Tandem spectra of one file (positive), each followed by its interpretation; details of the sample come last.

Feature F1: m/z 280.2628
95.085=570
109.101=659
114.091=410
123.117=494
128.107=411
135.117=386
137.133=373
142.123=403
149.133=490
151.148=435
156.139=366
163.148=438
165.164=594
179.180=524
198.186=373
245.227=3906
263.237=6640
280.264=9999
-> Composition C18H34NO+; not identified further. Observed at 2564 s.
Annotated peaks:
- m/z 280.264 C18H34NO+ precursor
- m/z 263.237 C18H31O+ (NH3 lost)
- m/z 245.227 C18H29+ (H2O + NH3 lost)
- m/z 198.186 C12H24NO+ (C6H10 lost)
- m/z 179.180 C13H23+ (C5H11NO lost)
- m/z 165.164 C12H21+ (C6H13NO lost)
- m/z 163.148 C12H19+ (C6H15NO lost)
- m/z 156.139 C9H18NO+ (C9H16 lost)
- m/z 151.148 C11H19+ (C7H15NO lost)
- m/z 149.133 C11H17+ (C7H17NO lost)
- m/z 142.123 C8H16NO+ (C10H18 lost)
- m/z 137.133 C10H17+ (C8H17NO lost)
- m/z 135.117 C10H15+ (C8H19NO lost)
- m/z 128.107 C7H14NO+ (C11H20 lost)
- m/z 123.117 C9H15+ (C9H19NO lost)
- m/z 114.091 C6H12NO+ (C12H22 lost)
- m/z 109.101 C8H13+ (C10H21NO lost)
- m/z 95.085 C7H11+ (C11H23NO lost)

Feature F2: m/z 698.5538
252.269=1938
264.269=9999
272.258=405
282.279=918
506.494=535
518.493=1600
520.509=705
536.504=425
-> Lipid: HexCer 18:1;O2/16:1 (C40H75NO8, [M+H]+). Observed at 3052 s.
Annotated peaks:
- m/z 536.504 C34H66NO3+ (C6H10O5 lost)
- m/z 520.509 C34H66NO2+ (C6H10O6 lost)
- m/z 518.493 C34H64NO2+ (C6H12O6 lost)
- m/z 506.494 C33H64NO2+ (C7H12O6 lost)
- m/z 282.279 C18H36NO+
- m/z 272.258 C16H34NO2+
- m/z 264.269 C18H34N+
- m/z 252.269 C17H34N+

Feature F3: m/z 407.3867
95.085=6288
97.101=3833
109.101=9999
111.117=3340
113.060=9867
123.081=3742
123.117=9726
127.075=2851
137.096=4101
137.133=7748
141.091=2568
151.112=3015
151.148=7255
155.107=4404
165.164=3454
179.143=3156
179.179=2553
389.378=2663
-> Composition C27H51O2+; not identified further. Observed at 2843 s.
Annotated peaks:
- m/z 389.378 C27H49O+ (H2O lost)
- m/z 179.179 C13H23+
- m/z 179.143 C12H19O+
- m/z 165.164 C12H21+
- m/z 155.107 C9H15O2+
- m/z 151.148 C11H19+
- m/z 151.112 C10H15O+
- m/z 141.091 C8H13O2+
- m/z 137.133 C10H17+
- m/z 137.096 C9H13O+
- m/z 127.075 C7H11O2+
- m/z 123.117 C9H15+
- m/z 123.081 C8H11O+
- m/z 113.060 C6H9O2+
- m/z 111.117 C8H15+
- m/z 109.101 C8H13+
- m/z 97.101 C7H13+
- m/z 95.085 C7H11+

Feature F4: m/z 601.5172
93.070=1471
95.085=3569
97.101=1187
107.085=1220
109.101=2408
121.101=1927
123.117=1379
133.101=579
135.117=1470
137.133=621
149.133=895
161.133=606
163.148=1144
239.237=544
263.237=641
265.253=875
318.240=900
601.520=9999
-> C39H69O4+; most likely C39H70O5 as [M+H-H2O]+. No structure assigned. Class: Glycerolipids. Observed at 2836 s.
Annotated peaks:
- m/z 601.520 C39H69O4+ precursor
- m/z 265.253 C18H33O+
- m/z 263.237 C18H31O+
- m/z 239.237 C16H31O+
- m/z 163.148 C12H19+
- m/z 161.133 C12H17+
- m/z 149.133 C11H17+
- m/z 137.133 C10H17+
- m/z 135.117 C10H15+
- m/z 133.101 C10H13+
- m/z 123.117 C9H15+
- m/z 121.101 C9H13+
- m/z 109.101 C8H13+
- m/z 107.085 C8H11+
- m/z 97.101 C7H13+
- m/z 95.085 C7H11+
- m/z 93.070 C7H9+

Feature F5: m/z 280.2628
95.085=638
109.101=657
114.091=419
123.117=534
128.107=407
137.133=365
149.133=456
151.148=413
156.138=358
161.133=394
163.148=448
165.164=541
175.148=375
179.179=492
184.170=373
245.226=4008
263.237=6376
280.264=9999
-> Composition C18H34NO+; not identified further. Class: Fatty Acyls. Observed at 2768 s.
Annotated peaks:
- m/z 280.264 C18H34NO+ precursor
- m/z 263.237 C18H31O+ (NH3 lost)
- m/z 245.226 C18H29+ (H2O + NH3 lost)
- m/z 184.170 C11H22NO+ (C7H12 lost)
- m/z 179.179 C13H23+ (C5H11NO lost)
- m/z 165.164 C12H21+ (C6H13NO lost)
- m/z 163.148 C12H19+ (C6H15NO lost)
- m/z 156.138 C9H18NO+ (C9H16 lost)
- m/z 151.148 C11H19+ (C7H15NO lost)
- m/z 149.133 C11H17+ (C7H17NO lost)
- m/z 137.133 C10H17+ (C8H17NO lost)
- m/z 128.107 C7H14NO+ (C11H20 lost)
- m/z 123.117 C9H15+ (C9H19NO lost)
- m/z 114.091 C6H12NO+ (C12H22 lost)
- m/z 109.101 C8H13+ (C10H21NO lost)
- m/z 95.085 C7H11+ (C11H23NO lost)

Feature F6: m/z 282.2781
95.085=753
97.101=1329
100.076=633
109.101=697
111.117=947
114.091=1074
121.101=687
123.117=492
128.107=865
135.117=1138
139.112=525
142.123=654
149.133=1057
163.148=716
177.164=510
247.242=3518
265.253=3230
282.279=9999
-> FA 18:1 amide, C18H35NO, [M+H]+ (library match). The chain is known only by its carbons and double bonds. Compound class: fatty acid amide. Observed at 2716 s.
Annotated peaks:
- m/z 282.279 C18H36NO+ precursor
- m/z 265.253 C18H33O+ (NH3 lost)
- m/z 247.242 C18H31+ (H2O + NH3 lost)
- m/z 149.133 C11H17+ (C7H19NO lost)
- m/z 142.123 C8H16NO+ (C10H20 lost)
- m/z 139.112 C9H15O+ (C9H21N lost)
- m/z 135.117 C10H15+ (C8H21NO lost)
- m/z 128.107 C7H14NO+ (C11H22 lost)
- m/z 123.117 C9H15+ (C9H21NO lost)
- m/z 121.101 C9H13+ (C9H23NO lost)
- m/z 114.091 C6H12NO+ (C12H24 lost)
- m/z 111.117 C8H15+ (C10H21NO lost)
- m/z 109.101 C8H13+ (C10H23NO lost)
- m/z 100.076 C5H10NO+ (C13H26 lost)
- m/z 97.101 C7H13+ (C11H23NO lost)
- m/z 95.085 C7H11+ (C11H25NO lost)

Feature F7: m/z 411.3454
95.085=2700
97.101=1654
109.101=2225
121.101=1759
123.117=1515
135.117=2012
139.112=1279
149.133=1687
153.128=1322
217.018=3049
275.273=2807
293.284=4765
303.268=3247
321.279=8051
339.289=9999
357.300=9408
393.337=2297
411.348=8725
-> Tentative composition C25H47O4+. Observed at 2614 s.
Annotated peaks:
- m/z 411.348 C25H47O4+ precursor
- m/z 393.337 C25H45O3+ (H2O lost)
- m/z 357.300 C21H41O4+ (C4H6 lost)
- m/z 339.289 C21H39O3+ (C4H8O lost)
- m/z 321.279 C21H37O2+ (C4H10O2 lost)
- m/z 293.284 C20H37O+ (C5H10O3 lost)
- m/z 275.273 C20H35+ (C5H12O4 lost)
- m/z 153.128 C10H17O+
- m/z 149.133 C11H17+
- m/z 139.112 C9H15O+
- m/z 135.117 C10H15+
- m/z 123.117 C9H15+
- m/z 121.101 C9H13+
- m/z 109.101 C8H13+
- m/z 97.101 C7H13+
- m/z 95.085 C7H11+

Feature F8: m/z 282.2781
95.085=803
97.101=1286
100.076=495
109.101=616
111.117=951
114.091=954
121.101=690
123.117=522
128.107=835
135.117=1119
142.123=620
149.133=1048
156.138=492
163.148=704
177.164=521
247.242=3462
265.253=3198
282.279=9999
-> [M+H]+ of FA 18:1 amide, C18H35NO; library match, given at the level the spectrum supports. Double-bond position and branching are not determined. Class: fatty acid amide. Observed at 3037 s.
Annotated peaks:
- m/z 282.279 C18H36NO+ precursor
- m/z 265.253 C18H33O+ (NH3 lost)
- m/z 247.242 C18H31+ (H2O + NH3 lost)
- m/z 156.138 C9H18NO+ (C9H18 lost)
- m/z 149.133 C11H17+ (C7H19NO lost)
- m/z 142.123 C8H16NO+ (C10H20 lost)
- m/z 135.117 C10H15+ (C8H21NO lost)
- m/z 128.107 C7H14NO+ (C11H22 lost)
- m/z 123.117 C9H15+ (C9H21NO lost)
- m/z 121.101 C9H13+ (C9H23NO lost)
- m/z 114.091 C6H12NO+ (C12H24 lost)
- m/z 111.117 C8H15+ (C10H21NO lost)
- m/z 109.101 C8H13+ (C10H23NO lost)
- m/z 100.076 C5H10NO+ (C13H26 lost)
- m/z 97.101 C7H13+ (C11H23NO lost)
- m/z 95.085 C7H11+ (C11H25NO lost)

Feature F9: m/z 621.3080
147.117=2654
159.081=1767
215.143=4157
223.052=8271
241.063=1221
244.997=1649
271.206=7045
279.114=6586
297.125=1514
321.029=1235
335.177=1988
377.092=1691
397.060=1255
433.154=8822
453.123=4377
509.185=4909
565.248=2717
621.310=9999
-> C33H51O7P2+; most likely C33H50O7P2 as [M+H]+. No structure assigned. Class: Benzene and substituted derivatives. Observed at 2885 s.
Annotated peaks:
- m/z 621.310 C33H51O7P2+ precursor
- m/z 565.248 C29H43O7P2+ (C4H8 lost)
- m/z 509.185 C25H35O7P2+ (C8H16 lost)
- m/z 453.123 C21H27O7P2+ (C12H24 lost)
- m/z 433.154 C19H31O7P2+ (C14H20 lost)
- m/z 397.060 C17H19O7P2+
- m/z 377.092 C15H23O7P2+
- m/z 335.177 C19H28O3P+
- m/z 321.029 C11H15O7P2+
- m/z 297.125 C15H22O4P+
- m/z 279.114 C15H20O3P+
- m/z 271.206 C19H27O+
- m/z 244.997 C5H11O7P2+
- m/z 241.063 C11H14O4P+
- m/z 223.052 C11H12O3P+
- m/z 215.143 C15H19O+
- m/z 159.081 C11H11O+
- m/z 147.117 C11H15+
Structure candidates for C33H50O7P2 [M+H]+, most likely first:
- CC(C)(C)c1ccc(OP2OCC3(CO2)COP(=O)(Oc2ccc(C(C)(C)C)cc2C(C)(C)C)OC3)c(C(C)(C)C)c1: 0.30
- CC(C)(C)c1ccc(OP2(=O)OCC3(CO2)COP(=O)(c2ccc(C(C)(C)C)cc2C(C)(C)C)OC3)c(C(C)(C)C)c1 (in silico): 0.04
- other: 0.66

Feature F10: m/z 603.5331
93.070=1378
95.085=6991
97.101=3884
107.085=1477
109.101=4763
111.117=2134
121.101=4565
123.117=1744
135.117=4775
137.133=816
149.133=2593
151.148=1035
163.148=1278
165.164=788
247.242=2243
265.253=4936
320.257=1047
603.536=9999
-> C39H71O4+; most likely C39H72O5 as [M+H-H2O]+. No structure assigned. Class: Glycerolipids. Observed at 2948 s.
Annotated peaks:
- m/z 603.536 C39H71O4+ precursor
- m/z 265.253 C18H33O+
- m/z 247.242 C18H31+
- m/z 165.164 C12H21+
- m/z 163.148 C12H19+
- m/z 151.148 C11H19+
- m/z 149.133 C11H17+
- m/z 137.133 C10H17+
- m/z 135.117 C10H15+
- m/z 123.117 C9H15+
- m/z 121.101 C9H13+
- m/z 111.117 C8H15+
- m/z 109.101 C8H13+
- m/z 107.085 C8H11+
- m/z 97.101 C7H13+
- m/z 95.085 C7H11+
- m/z 93.070 C7H9+

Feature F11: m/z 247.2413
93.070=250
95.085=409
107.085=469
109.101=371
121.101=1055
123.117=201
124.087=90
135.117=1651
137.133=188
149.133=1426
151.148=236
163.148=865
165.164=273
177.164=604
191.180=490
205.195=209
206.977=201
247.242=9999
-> Composition C18H31+; not identified further. Observed at 2597 s.
Annotated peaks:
- m/z 247.242 C18H31+ precursor
- m/z 205.195 C15H25+ (C3H6 lost)
- m/z 191.180 C14H23+ (C4H8 lost)
- m/z 177.164 C13H21+ (C5H10 lost)
- m/z 165.164 C12H21+ (C6H10 lost)
- m/z 163.148 C12H19+ (C6H12 lost)
- m/z 151.148 C11H19+ (C7H12 lost)
- m/z 149.133 C11H17+ (C7H14 lost)
- m/z 137.133 C10H17+ (C8H14 lost)
- m/z 135.117 C10H15+ (C8H16 lost)
- m/z 123.117 C9H15+ (C9H16 lost)
- m/z 121.101 C9H13+ (C9H18 lost)
- m/z 109.101 C8H13+ (C10H18 lost)
- m/z 107.085 C8H11+ (C10H20 lost)
- m/z 95.085 C7H11+ (C11H20 lost)
- m/z 93.070 C7H9+ (C11H22 lost)

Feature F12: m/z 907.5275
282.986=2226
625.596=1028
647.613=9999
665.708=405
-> Lipid PI 38:5 (C47H81O13P, [M+Na]+); chains and positions are not fixed. This ion alone may not settle the call. Observed at 2696 s.

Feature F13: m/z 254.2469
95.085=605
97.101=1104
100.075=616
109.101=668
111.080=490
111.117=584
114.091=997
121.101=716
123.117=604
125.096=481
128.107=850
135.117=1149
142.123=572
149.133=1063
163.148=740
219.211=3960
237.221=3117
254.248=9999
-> C16H32NO+; most likely C16H31NO as [M+H]+. No structure assigned. Class: Fatty Acyls. Observed at 2700 s.
Annotated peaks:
- m/z 254.248 C16H32NO+ precursor
- m/z 237.221 C16H29O+ (NH3 lost)
- m/z 219.211 C16H27+ (H2O + NH3 lost)
- m/z 142.123 C8H16NO+ (C8H16 lost)
- m/z 135.117 C10H15+ (C6H17NO lost)
- m/z 128.107 C7H14NO+ (C9H18 lost)
- m/z 125.096 C8H13O+ (C8H19N lost)
- m/z 123.117 C9H15+ (C7H17NO lost)
- m/z 121.101 C9H13+ (C7H19NO lost)
- m/z 114.091 C6H12NO+ (C10H20 lost)
- m/z 111.117 C8H15+ (C8H17NO lost)
- m/z 111.080 C7H11O+ (C9H21N lost)
- m/z 109.101 C8H13+ (C8H19NO lost)
- m/z 100.075 C5H10NO+ (C11H22 lost)
- m/z 97.101 C7H13+ (C9H19NO lost)
- m/z 95.085 C7H11+ (C9H21NO lost)

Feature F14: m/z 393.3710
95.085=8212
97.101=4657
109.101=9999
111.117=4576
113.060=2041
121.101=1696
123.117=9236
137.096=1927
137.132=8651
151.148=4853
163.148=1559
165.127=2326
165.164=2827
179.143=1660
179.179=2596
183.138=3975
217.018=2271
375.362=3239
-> Tentative composition C26H49O2+. Observed at 2713 s.
Annotated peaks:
- m/z 375.362 C26H47O+ (H2O lost)
- m/z 183.138 C11H19O2+
- m/z 179.179 C13H23+
- m/z 179.143 C12H19O+
- m/z 165.164 C12H21+
- m/z 165.127 C11H17O+
- m/z 163.148 C12H19+
- m/z 151.148 C11H19+
- m/z 137.132 C10H17+
- m/z 137.096 C9H13O+
- m/z 123.117 C9H15+
- m/z 121.101 C9H13+
- m/z 113.060 C6H9O2+
- m/z 111.117 C8H15+
- m/z 109.101 C8H13+
- m/z 97.101 C7H13+
- m/z 95.085 C7H11+

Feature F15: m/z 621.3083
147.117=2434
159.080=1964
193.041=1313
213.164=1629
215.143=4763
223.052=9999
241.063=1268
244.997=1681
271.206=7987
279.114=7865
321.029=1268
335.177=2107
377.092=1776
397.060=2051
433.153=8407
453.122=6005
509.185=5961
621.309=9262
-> C33H51O7P2+; most likely C33H50O7P2 as [M+H]+. No structure assigned. Class: Benzene and substituted derivatives. Observed at 2584 s.
Annotated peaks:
- m/z 621.309 C33H51O7P2+ precursor
- m/z 509.185 C25H35O7P2+ (C8H16 lost)
- m/z 453.122 C21H27O7P2+ (C12H24 lost)
- m/z 433.153 C19H31O7P2+ (C14H20 lost)
- m/z 397.060 C17H19O7P2+
- m/z 377.092 C15H23O7P2+
- m/z 335.177 C19H28O3P+
- m/z 321.029 C11H15O7P2+
- m/z 279.114 C15H20O3P+
- m/z 271.206 C19H27O+
- m/z 244.997 C5H11O7P2+
- m/z 241.063 C11H14O4P+
- m/z 223.052 C11H12O3P+
- m/z 215.143 C15H19O+
- m/z 213.164 C16H21+
- m/z 159.080 C11H11O+
- m/z 147.117 C11H15+
Structure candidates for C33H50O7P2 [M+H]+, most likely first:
- CC(C)(C)c1ccc(OP2OCC3(CO2)COP(=O)(Oc2ccc(C(C)(C)C)cc2C(C)(C)C)OC3)c(C(C)(C)C)c1: 0.30
- CC(C)(C)c1ccc(OP2(=O)OCC3(CO2)COP(=O)(c2ccc(C(C)(C)C)cc2C(C)(C)C)OC3)c(C(C)(C)C)c1 (in silico): 0.04
- other: 0.66

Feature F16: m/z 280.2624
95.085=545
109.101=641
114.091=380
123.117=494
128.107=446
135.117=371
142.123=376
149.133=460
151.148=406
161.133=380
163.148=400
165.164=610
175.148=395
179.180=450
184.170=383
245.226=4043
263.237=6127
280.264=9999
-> Composition C18H34NO+; not identified further. Observed at 2834 s.
Annotated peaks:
- m/z 280.264 C18H34NO+ precursor
- m/z 263.237 C18H31O+ (NH3 lost)
- m/z 245.226 C18H29+ (H2O + NH3 lost)
- m/z 184.170 C11H22NO+ (C7H12 lost)
- m/z 179.180 C13H23+ (C5H11NO lost)
- m/z 165.164 C12H21+ (C6H13NO lost)
- m/z 163.148 C12H19+ (C6H15NO lost)
- m/z 151.148 C11H19+ (C7H15NO lost)
- m/z 149.133 C11H17+ (C7H17NO lost)
- m/z 142.123 C8H16NO+ (C10H18 lost)
- m/z 135.117 C10H15+ (C8H19NO lost)
- m/z 128.107 C7H14NO+ (C11H20 lost)
- m/z 123.117 C9H15+ (C9H19NO lost)
- m/z 114.091 C6H12NO+ (C12H22 lost)
- m/z 109.101 C8H13+ (C10H21NO lost)
- m/z 95.085 C7H11+ (C11H23NO lost)

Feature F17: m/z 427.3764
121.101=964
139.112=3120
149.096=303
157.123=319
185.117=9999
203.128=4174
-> C26H51O4+; most likely C26H50O4 as [M+H]+. No structure assigned. Class: Fatty Acyls. Observed at 2854 s.
Annotated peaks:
- m/z 203.128 C10H19O4+
- m/z 185.117 C10H17O3+
- m/z 139.112 C9H15O+
- m/z 121.101 C9H13+
Structure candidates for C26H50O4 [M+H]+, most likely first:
- bis (2ethylhexyl) sebacate, CCCCC(CC)COC(=O)CCCCCCCCC(=O)OCC(CC)CCCC: 0.22
- Dioctyl sebacate, CCCCCCCCOC(=O)CCCCCCCCC(=O)OCCCCCCCC: 0.09
- other: 0.69

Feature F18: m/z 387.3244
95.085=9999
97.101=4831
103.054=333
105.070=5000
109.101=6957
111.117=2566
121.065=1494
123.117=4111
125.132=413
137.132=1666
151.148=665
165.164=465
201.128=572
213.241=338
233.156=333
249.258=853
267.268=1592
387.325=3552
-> Composition C26H43O2+; not identified further. Observed at 2646 s.
Annotated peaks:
- m/z 387.325 C26H43O2+ precursor
- m/z 267.268 C18H35O+ (C8H8O lost)
- m/z 249.258 C18H33+ (C8H10O2 lost)
- m/z 201.128 C14H17O+ (C12H26O lost)
- m/z 165.164 C12H21+
- m/z 151.148 C11H19+
- m/z 137.132 C10H17+
- m/z 125.132 C9H17+
- m/z 123.117 C9H15+
- m/z 121.065 C8H9O+
- m/z 111.117 C8H15+
- m/z 109.101 C8H13+
- m/z 105.070 C8H9+
- m/z 97.101 C7H13+
- m/z 95.085 C7H11+

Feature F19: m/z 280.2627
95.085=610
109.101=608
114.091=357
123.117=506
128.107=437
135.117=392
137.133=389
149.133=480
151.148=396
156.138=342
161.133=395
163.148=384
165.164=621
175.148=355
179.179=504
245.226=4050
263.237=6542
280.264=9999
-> Composition C18H34NO+; not identified further. Observed at 2633 s.
Annotated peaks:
- m/z 280.264 C18H34NO+ precursor
- m/z 263.237 C18H31O+ (NH3 lost)
- m/z 245.226 C18H29+ (H2O + NH3 lost)
- m/z 179.179 C13H23+ (C5H11NO lost)
- m/z 165.164 C12H21+ (C6H13NO lost)
- m/z 163.148 C12H19+ (C6H15NO lost)
- m/z 156.138 C9H18NO+ (C9H16 lost)
- m/z 151.148 C11H19+ (C7H15NO lost)
- m/z 149.133 C11H17+ (C7H17NO lost)
- m/z 137.133 C10H17+ (C8H17NO lost)
- m/z 135.117 C10H15+ (C8H19NO lost)
- m/z 128.107 C7H14NO+ (C11H20 lost)
- m/z 123.117 C9H15+ (C9H19NO lost)
- m/z 114.091 C6H12NO+ (C12H22 lost)
- m/z 109.101 C8H13+ (C10H21NO lost)
- m/z 95.085 C7H11+ (C11H23NO lost)

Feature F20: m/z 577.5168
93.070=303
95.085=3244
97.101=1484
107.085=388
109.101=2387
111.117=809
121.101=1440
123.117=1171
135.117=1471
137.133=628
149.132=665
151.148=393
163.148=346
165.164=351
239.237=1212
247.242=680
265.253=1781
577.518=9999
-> Composition C37H69O4+; not identified further. Observed at 2950 s.
Annotated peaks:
- m/z 577.518 C37H69O4+ precursor
- m/z 265.253 C18H33O+
- m/z 247.242 C18H31+
- m/z 239.237 C16H31O+
- m/z 165.164 C12H21+
- m/z 163.148 C12H19+
- m/z 151.148 C11H19+
- m/z 149.132 C11H17+
- m/z 137.133 C10H17+
- m/z 135.117 C10H15+
- m/z 123.117 C9H15+
- m/z 121.101 C9H13+
- m/z 111.117 C8H15+
- m/z 109.101 C8H13+
- m/z 107.085 C8H11+
- m/z 97.101 C7H13+
- m/z 95.085 C7H11+
- m/z 93.070 C7H9+

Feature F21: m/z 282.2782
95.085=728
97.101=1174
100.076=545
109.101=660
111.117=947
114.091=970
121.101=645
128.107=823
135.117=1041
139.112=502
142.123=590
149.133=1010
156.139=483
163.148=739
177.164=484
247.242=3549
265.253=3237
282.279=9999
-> FA 18:1 amide, C18H35NO, [M+H]+ (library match). Double-bond position and branching are not determined. Observed at 2587 s.
Annotated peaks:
- m/z 282.279 C18H36NO+ precursor
- m/z 265.253 C18H33O+ (NH3 lost)
- m/z 247.242 C18H31+ (H2O + NH3 lost)
- m/z 156.139 C9H18NO+ (C9H18 lost)
- m/z 149.133 C11H17+ (C7H19NO lost)
- m/z 142.123 C8H16NO+ (C10H20 lost)
- m/z 139.112 C9H15O+ (C9H21N lost)
- m/z 135.117 C10H15+ (C8H21NO lost)
- m/z 128.107 C7H14NO+ (C11H22 lost)
- m/z 121.101 C9H13+ (C9H23NO lost)
- m/z 114.091 C6H12NO+ (C12H24 lost)
- m/z 111.117 C8H15+ (C10H21NO lost)
- m/z 109.101 C8H13+ (C10H23NO lost)
- m/z 100.076 C5H10NO+ (C13H26 lost)
- m/z 97.101 C7H13+ (C11H23NO lost)
- m/z 95.085 C7H11+ (C11H25NO lost)

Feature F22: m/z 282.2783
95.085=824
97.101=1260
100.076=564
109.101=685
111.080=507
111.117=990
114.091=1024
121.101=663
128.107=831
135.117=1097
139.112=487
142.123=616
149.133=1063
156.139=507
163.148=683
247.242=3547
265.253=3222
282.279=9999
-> C18H35NO, seen as [M+H]+: FA 18:1 amide. Observed at 2648 s.
Annotated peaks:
- m/z 282.279 C18H36NO+ precursor
- m/z 265.253 C18H33O+ (NH3 lost)
- m/z 247.242 C18H31+ (H2O + NH3 lost)
- m/z 156.139 C9H18NO+ (C9H18 lost)
- m/z 149.133 C11H17+ (C7H19NO lost)
- m/z 142.123 C8H16NO+ (C10H20 lost)
- m/z 139.112 C9H15O+ (C9H21N lost)
- m/z 135.117 C10H15+ (C8H21NO lost)
- m/z 128.107 C7H14NO+ (C11H22 lost)
- m/z 121.101 C9H13+ (C9H23NO lost)
- m/z 114.091 C6H12NO+ (C12H24 lost)
- m/z 111.117 C8H15+ (C10H21NO lost)
- m/z 111.080 C7H11O+ (C11H25N lost)
- m/z 109.101 C8H13+ (C10H23NO lost)
- m/z 100.076 C5H10NO+ (C13H26 lost)
- m/z 97.101 C7H13+ (C11H23NO lost)
- m/z 95.085 C7H11+ (C11H25NO lost)

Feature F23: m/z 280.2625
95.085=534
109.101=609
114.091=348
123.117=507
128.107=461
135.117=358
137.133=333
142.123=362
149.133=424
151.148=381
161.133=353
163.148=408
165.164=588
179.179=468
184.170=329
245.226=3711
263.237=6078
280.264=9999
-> Composition C18H34NO+; not identified further. Observed at 2697 s.
Annotated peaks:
- m/z 280.264 C18H34NO+ precursor
- m/z 263.237 C18H31O+ (NH3 lost)
- m/z 245.226 C18H29+ (H2O + NH3 lost)
- m/z 184.170 C11H22NO+ (C7H12 lost)
- m/z 179.179 C13H23+ (C5H11NO lost)
- m/z 165.164 C12H21+ (C6H13NO lost)
- m/z 163.148 C12H19+ (C6H15NO lost)
- m/z 151.148 C11H19+ (C7H15NO lost)
- m/z 149.133 C11H17+ (C7H17NO lost)
- m/z 142.123 C8H16NO+ (C10H18 lost)
- m/z 137.133 C10H17+ (C8H17NO lost)
- m/z 135.117 C10H15+ (C8H19NO lost)
- m/z 128.107 C7H14NO+ (C11H20 lost)
- m/z 123.117 C9H15+ (C9H19NO lost)
- m/z 114.091 C6H12NO+ (C12H22 lost)
- m/z 109.101 C8H13+ (C10H21NO lost)
- m/z 95.085 C7H11+ (C11H23NO lost)

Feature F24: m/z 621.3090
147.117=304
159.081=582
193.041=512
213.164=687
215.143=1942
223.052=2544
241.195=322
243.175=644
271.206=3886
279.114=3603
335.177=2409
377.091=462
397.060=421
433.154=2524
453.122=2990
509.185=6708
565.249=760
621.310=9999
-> C33H51O7P2+; most likely C33H50O7P2 as [M+H]+. No structure assigned. Class: Benzene and substituted derivatives. Observed at 2779 s.
Annotated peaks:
- m/z 621.310 C33H51O7P2+ precursor
- m/z 565.249 C29H43O7P2+ (C4H8 lost)
- m/z 509.185 C25H35O7P2+ (C8H16 lost)
- m/z 453.122 C21H27O7P2+ (C12H24 lost)
- m/z 433.154 C19H31O7P2+ (C14H20 lost)
- m/z 397.060 C17H19O7P2+
- m/z 377.091 C15H23O7P2+
- m/z 335.177 C19H28O3P+
- m/z 279.114 C15H20O3P+
- m/z 271.206 C19H27O+
- m/z 243.175 C17H23O+
- m/z 241.195 C18H25+
- m/z 223.052 C11H12O3P+
- m/z 215.143 C15H19O+
- m/z 213.164 C16H21+
- m/z 159.081 C11H11O+
- m/z 147.117 C11H15+
Structure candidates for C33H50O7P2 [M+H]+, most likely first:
- CC(C)(C)c1ccc(OP2OCC3(CO2)COP(=O)(Oc2ccc(C(C)(C)C)cc2C(C)(C)C)OC3)c(C(C)(C)C)c1: 0.30
- CC(C)(C)c1ccc(OP2(=O)OCC3(CO2)COP(=O)(c2ccc(C(C)(C)C)cc2C(C)(C)C)OC3)c(C(C)(C)C)c1 (in silico): 0.04
- other: 0.66

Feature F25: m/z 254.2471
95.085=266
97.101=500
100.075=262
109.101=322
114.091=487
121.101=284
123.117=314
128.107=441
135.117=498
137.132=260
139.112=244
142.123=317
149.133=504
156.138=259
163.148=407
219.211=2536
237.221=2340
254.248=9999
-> C16H32NO+; most likely C16H31NO as [M+H]+. No structure assigned. Class: Fatty Acyls. Observed at 2607 s.
Annotated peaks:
- m/z 254.248 C16H32NO+ precursor
- m/z 237.221 C16H29O+ (NH3 lost)
- m/z 219.211 C16H27+ (H2O + NH3 lost)
- m/z 156.138 C9H18NO+ (C7H14 lost)
- m/z 142.123 C8H16NO+ (C8H16 lost)
- m/z 139.112 C9H15O+ (C7H17N lost)
- m/z 137.132 C10H17+ (C6H15NO lost)
- m/z 135.117 C10H15+ (C6H17NO lost)
- m/z 128.107 C7H14NO+ (C9H18 lost)
- m/z 123.117 C9H15+ (C7H17NO lost)
- m/z 121.101 C9H13+ (C7H19NO lost)
- m/z 114.091 C6H12NO+ (C10H20 lost)
- m/z 109.101 C8H13+ (C8H19NO lost)
- m/z 100.075 C5H10NO+ (C11H22 lost)
- m/z 97.101 C7H13+ (C9H19NO lost)
- m/z 95.085 C7H11+ (C9H21NO lost)

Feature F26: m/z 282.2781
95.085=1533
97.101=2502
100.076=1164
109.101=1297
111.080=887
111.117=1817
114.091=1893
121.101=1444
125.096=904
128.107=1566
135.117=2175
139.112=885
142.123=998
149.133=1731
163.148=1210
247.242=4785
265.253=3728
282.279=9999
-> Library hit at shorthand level: FA 18:1 amide | C18H35NO | [M+H]+. Observed at 2785 s.
Annotated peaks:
- m/z 282.279 C18H36NO+ precursor
- m/z 265.253 C18H33O+ (NH3 lost)
- m/z 247.242 C18H31+ (H2O + NH3 lost)
- m/z 149.133 C11H17+ (C7H19NO lost)
- m/z 142.123 C8H16NO+ (C10H20 lost)
- m/z 139.112 C9H15O+ (C9H21N lost)
- m/z 135.117 C10H15+ (C8H21NO lost)
- m/z 128.107 C7H14NO+ (C11H22 lost)
- m/z 125.096 C8H13O+ (C10H23N lost)
- m/z 121.101 C9H13+ (C9H23NO lost)
- m/z 114.091 C6H12NO+ (C12H24 lost)
- m/z 111.117 C8H15+ (C10H21NO lost)
- m/z 111.080 C7H11O+ (C11H25N lost)
- m/z 109.101 C8H13+ (C10H23NO lost)
- m/z 100.076 C5H10NO+ (C13H26 lost)
- m/z 97.101 C7H13+ (C11H23NO lost)
- m/z 95.085 C7H11+ (C11H25NO lost)

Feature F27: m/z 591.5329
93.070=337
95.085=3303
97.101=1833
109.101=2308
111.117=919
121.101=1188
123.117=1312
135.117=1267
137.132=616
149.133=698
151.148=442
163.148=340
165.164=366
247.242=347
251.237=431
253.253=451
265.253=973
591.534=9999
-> Composition C38H71O4+; not identified further. Observed at 3065 s.
Annotated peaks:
- m/z 591.534 C38H71O4+ precursor
- m/z 265.253 C18H33O+
- m/z 253.253 C17H33O+
- m/z 251.237 C17H31O+
- m/z 247.242 C18H31+
- m/z 165.164 C12H21+
- m/z 163.148 C12H19+
- m/z 151.148 C11H19+
- m/z 149.133 C11H17+
- m/z 137.132 C10H17+
- m/z 135.117 C10H15+
- m/z 123.117 C9H15+
- m/z 121.101 C9H13+
- m/z 111.117 C8H15+
- m/z 109.101 C8H13+
- m/z 97.101 C7H13+
- m/z 95.085 C7H11+
- m/z 93.070 C7H9+

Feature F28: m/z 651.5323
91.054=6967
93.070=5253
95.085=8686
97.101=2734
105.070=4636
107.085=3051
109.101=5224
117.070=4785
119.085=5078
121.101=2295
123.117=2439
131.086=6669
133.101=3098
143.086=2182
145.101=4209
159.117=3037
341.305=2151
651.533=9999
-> C43H71O4+; most likely C43H72O5 as [M+H-H2O]+. No structure assigned. Class: Glycerolipids. Observed at 2944 s.
Annotated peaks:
- m/z 651.533 C43H71O4+ precursor
- m/z 341.305 C21H41O3+
- m/z 159.117 C12H15+
- m/z 145.101 C11H13+
- m/z 143.086 C11H11+
- m/z 133.101 C10H13+
- m/z 131.086 C10H11+
- m/z 123.117 C9H15+
- m/z 121.101 C9H13+
- m/z 119.085 C9H11+
- m/z 117.070 C9H9+
- m/z 109.101 C8H13+
- m/z 107.085 C8H11+
- m/z 105.070 C8H9+
- m/z 97.101 C7H13+
- m/z 95.085 C7H11+
- m/z 93.070 C7H9+
- m/z 91.054 C7H7+

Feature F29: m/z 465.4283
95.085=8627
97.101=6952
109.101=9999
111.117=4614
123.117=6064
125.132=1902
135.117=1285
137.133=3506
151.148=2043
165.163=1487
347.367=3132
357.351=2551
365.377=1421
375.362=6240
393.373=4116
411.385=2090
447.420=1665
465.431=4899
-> Tentative composition C30H57O3+. Observed at 2637 s.
Annotated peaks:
- m/z 465.431 C30H57O3+ precursor
- m/z 447.420 C30H55O2+ (H2O lost)
- m/z 411.385 C26H51O3+ (C4H6 lost)
- m/z 393.373 C26H49O2+ (C4H8O lost)
- m/z 375.362 C26H47O+ (C4H10O2 lost)
- m/z 365.377 C25H49O+ (C5H8O2 lost)
- m/z 347.367 C25H47+ (C5H10O3 lost)
- m/z 165.163 C12H21+
- m/z 151.148 C11H19+
- m/z 137.133 C10H17+
- m/z 135.117 C10H15+
- m/z 125.132 C9H17+
- m/z 123.117 C9H15+
- m/z 111.117 C8H15+
- m/z 109.101 C8H13+
- m/z 97.101 C7H13+
- m/z 95.085 C7H11+

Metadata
Organism: Homo sapiens
Instrument: LTQ Orbitrap Velos
Preparation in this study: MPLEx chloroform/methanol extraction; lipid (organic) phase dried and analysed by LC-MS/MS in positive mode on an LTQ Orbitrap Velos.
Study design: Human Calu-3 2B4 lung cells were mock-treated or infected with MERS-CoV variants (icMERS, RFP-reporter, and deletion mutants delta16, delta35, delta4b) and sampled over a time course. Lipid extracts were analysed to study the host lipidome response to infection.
This injection: material: Calu-3 2B4 cells; time: 18 hours; treatment: MERS-CoV delta35 mutant infection; method: lipidomics, positive mode
Dataset: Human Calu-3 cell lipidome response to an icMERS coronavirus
